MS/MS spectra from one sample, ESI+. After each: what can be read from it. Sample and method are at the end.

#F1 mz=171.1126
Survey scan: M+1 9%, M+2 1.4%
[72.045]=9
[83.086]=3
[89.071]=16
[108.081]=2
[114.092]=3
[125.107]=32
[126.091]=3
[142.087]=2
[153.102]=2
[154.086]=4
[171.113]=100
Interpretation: The ion is C8H15N2O2+. Observed at 1181 s. Energy setting: 35.
Fragment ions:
72.045 = C3H6NO+ (loss of C5H9NO)
83.086 = C6H11+ (loss of C2H4N2O2)
89.071 = C3H9N2O+ (loss of C5H6O)
108.081 = C7H10N+ (loss of CH5NO2)
114.092 = C6H12NO+ (loss of C2H3NO)
125.107 = C7H13N2+ (loss of CH2O2)
126.091 = C7H12NO+ (loss of CH3NO)
142.087 = C7H12NO2+ (loss of CH3N)
153.102 = C8H13N2O+ (loss of H2O)
154.086 = C8H12NO2+ (loss of NH3)
171.113 = C8H15N2O2+ (precursor)
Possible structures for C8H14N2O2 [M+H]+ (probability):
1,5-diazecane-2,6-dione, O=C1CCCCNC(=O)CCN1: 0.10
something else: 0.90

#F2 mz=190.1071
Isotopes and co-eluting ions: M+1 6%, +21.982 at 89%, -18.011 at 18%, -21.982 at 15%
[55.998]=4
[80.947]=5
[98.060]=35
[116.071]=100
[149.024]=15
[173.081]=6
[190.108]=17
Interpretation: The ion is C8H16NO4+. Likely class: Carboxylic acids and derivatives. Observed at 1195 s. Energy setting: 35.
Fragment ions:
98.060 = C5H8NO+ (loss of C3H8O3)
116.071 = C5H10NO2+ (loss of C3H6O2)
173.081 = C8H13O4+ (loss of NH3)
190.108 = C8H16NO4+ (precursor)

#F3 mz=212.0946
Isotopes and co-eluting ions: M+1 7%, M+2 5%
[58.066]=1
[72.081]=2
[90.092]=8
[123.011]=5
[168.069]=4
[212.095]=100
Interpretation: The ion is C7H18NO4S+. Likely class: Organic sulfonic acids and derivatives. Observed at 1205 s. Energy setting: 35.
Fragment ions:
58.066 = C3H8N+
72.081 = C4H10N+
90.092 = C4H12NO+
123.011 = C3H7O3S+ (loss of C4H11NO)
168.069 = C5H14NO3S+ (loss of C2H4O)
212.095 = C7H18NO4S+ (precursor)

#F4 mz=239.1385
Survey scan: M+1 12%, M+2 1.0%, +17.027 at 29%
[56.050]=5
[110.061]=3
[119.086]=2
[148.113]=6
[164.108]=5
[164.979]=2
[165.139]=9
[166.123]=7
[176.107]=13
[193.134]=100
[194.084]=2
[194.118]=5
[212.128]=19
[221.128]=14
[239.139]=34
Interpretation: The ion is C12H19N2O3+. Likely class: Carboxylic acids and derivatives. Observed at 1210 s. Energy setting: 35.
Fragment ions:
56.050 = C3H6N+
148.113 = C10H14N+ (loss of C2H5NO3)
164.108 = C10H14NO+ (loss of C2H5NO2)
165.139 = C10H17N2+ (loss of C2H2O3)
166.123 = C10H16NO+ (loss of C2H3NO2)
176.107 = C11H14NO+ (loss of CH5NO2)
193.134 = C11H17N2O+ (loss of CH2O2)
194.118 = C11H16NO2+ (loss of CH3NO)
212.128 = C11H18NO3+ (loss of HCN)
221.128 = C12H17N2O2+ (loss of H2O)
239.139 = C12H19N2O3+ (precursor)
Possible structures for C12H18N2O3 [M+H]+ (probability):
O=C(O)C1C2CNCC(C2)C2CCCC(=O)N21: 0.04
2-amino-6-(2-formyl-5-methylpyrrol-1-yl)hexanoic acid, Cc1ccc(C=O)n1CCCCC(N)C(=O)O (in silico): 0.04
O=C(O)C1CC2(CN1)CC1(CCCC1)NC2=O: 0.03
something else: 0.89

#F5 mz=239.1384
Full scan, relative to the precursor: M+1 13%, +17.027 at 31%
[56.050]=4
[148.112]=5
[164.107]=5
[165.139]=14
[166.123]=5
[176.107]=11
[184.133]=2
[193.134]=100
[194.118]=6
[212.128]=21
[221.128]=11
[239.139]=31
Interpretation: The ion is C12H19N2O3+. Likely class: Carboxylic acids and derivatives. Observed at 1184 s. Energy setting: 35.
Fragment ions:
56.050 = C3H6N+
148.112 = C10H14N+ (loss of C2H5NO3)
164.107 = C10H14NO+ (loss of C2H5NO2)
165.139 = C10H17N2+ (loss of C2H2O3)
166.123 = C10H16NO+ (loss of C2H3NO2)
176.107 = C11H14NO+ (loss of CH5NO2)
193.134 = C11H17N2O+ (loss of CH2O2)
194.118 = C11H16NO2+ (loss of CH3NO)
212.128 = C11H18NO3+ (loss of HCN)
221.128 = C12H17N2O2+ (loss of H2O)
239.139 = C12H19N2O3+ (precursor)

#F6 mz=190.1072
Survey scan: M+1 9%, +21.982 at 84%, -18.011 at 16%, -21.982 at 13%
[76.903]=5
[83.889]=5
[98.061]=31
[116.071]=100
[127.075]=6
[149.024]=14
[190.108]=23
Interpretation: The ion is C8H16NO4+. Likely class: Carboxylic acids and derivatives. Observed at 1170 s. Energy setting: 35.
Fragment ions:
98.061 = C5H8NO+ (loss of C3H8O3)
116.071 = C5H10NO2+ (loss of C3H6O2)
127.075 = C7H11O2+ (loss of CH5NO2)
190.108 = C8H16NO4+ (precursor)

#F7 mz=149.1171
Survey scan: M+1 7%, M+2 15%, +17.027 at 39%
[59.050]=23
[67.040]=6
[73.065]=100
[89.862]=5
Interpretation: The ion is C7H17O3+. Likely class: Organooxygen compounds. Observed at 1191 s. Energy setting: 35.
Fragment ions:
59.050 = C3H7O+ (loss of C4H10O2)
73.065 = C4H9O+ (loss of C3H8O2)
Possible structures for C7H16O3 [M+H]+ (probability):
1-(1-methoxypropan-2-yloxy)propan-2-ol, COCC(C)OCC(C)O: 0.10
something else: 0.90

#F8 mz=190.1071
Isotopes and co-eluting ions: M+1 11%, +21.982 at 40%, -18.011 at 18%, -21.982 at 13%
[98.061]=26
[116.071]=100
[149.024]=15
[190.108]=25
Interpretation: The ion is C8H16NO4+. Likely class: Carboxylic acids and derivatives. Observed at 1223 s. Energy setting: 35.
Fragment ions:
98.061 = C5H8NO+ (loss of C3H8O3)
116.071 = C5H10NO2+ (loss of C3H6O2)
190.108 = C8H16NO4+ (precursor)

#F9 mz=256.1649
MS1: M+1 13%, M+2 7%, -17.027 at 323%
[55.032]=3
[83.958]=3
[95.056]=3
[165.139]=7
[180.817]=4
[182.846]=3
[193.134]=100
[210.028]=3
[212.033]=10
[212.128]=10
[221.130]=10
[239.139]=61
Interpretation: C12H22N3O3+; most likely C12H18N2O3 as [M+NH4]+. No structure assigned. Observed at 1220 s. Energy setting: 35.
Fragment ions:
165.139 = C10H17N2+ (loss of C2H5NO3)
193.134 = C11H17N2O+ (loss of CH5NO2)
212.128 = C11H18NO3+ (loss of CH4N2)
221.130 = C12H17N2O2+ (loss of H2O + NH3)
239.139 = C12H19N2O3+ (loss of NH3)

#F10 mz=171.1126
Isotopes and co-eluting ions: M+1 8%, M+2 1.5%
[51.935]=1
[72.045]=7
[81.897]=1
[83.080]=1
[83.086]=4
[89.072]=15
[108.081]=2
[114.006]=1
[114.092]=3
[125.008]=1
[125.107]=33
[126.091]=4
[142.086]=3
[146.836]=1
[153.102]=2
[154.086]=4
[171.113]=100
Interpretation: The ion is C8H15N2O2+. Observed at 1206 s. Energy setting: 35.
Fragment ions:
72.045 = C3H6NO+ (loss of C5H9NO)
83.086 = C6H11+ (loss of C2H4N2O2)
89.072 = C3H9N2O+ (loss of C5H6O)
108.081 = C7H10N+ (loss of CH5NO2)
114.092 = C6H12NO+ (loss of C2H3NO)
125.107 = C7H13N2+ (loss of CH2O2)
126.091 = C7H12NO+ (loss of CH3NO)
142.086 = C7H12NO2+ (loss of CH3N)
153.102 = C8H13N2O+ (loss of H2O)
154.086 = C8H12NO2+ (loss of NH3)
171.113 = C8H15N2O2+ (precursor)
Possible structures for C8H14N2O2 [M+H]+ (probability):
1,5-diazecane-2,6-dione, O=C1CCCCNC(=O)CCN1: 0.10
something else: 0.90

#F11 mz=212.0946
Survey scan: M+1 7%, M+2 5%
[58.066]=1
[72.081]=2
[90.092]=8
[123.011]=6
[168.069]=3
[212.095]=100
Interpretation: The ion is C7H18NO4S+. Likely class: Organic sulfonic acids and derivatives. Observed at 1181 s. Energy setting: 35.
Fragment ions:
58.066 = C3H8N+
72.081 = C4H10N+
90.092 = C4H12NO+
123.011 = C3H7O3S+ (loss of C4H11NO)
168.069 = C5H14NO3S+ (loss of C2H4O)
212.095 = C7H18NO4S+ (precursor)

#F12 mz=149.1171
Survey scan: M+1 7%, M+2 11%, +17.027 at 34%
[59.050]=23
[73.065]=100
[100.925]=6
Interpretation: The ion is C7H17O3+. Likely class: Organooxygen compounds. Observed at 1213 s. Energy setting: 35.
Fragment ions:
59.050 = C3H7O+ (loss of C4H10O2)
73.065 = C4H9O+ (loss of C3H8O2)

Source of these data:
Species: Mus musculus
Mass spectrometer: Thermo Q Exactive Orbitrap
Preparation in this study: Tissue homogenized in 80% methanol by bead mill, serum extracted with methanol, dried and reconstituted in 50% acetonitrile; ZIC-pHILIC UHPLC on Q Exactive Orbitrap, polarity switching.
Treatment: 13C-glucose infusion of dam for 3 hours
Health: normal pregnancy (euglycemic)
Material: fetal brain
Genotype: wild type dam
Time: embryonic day 18
Project: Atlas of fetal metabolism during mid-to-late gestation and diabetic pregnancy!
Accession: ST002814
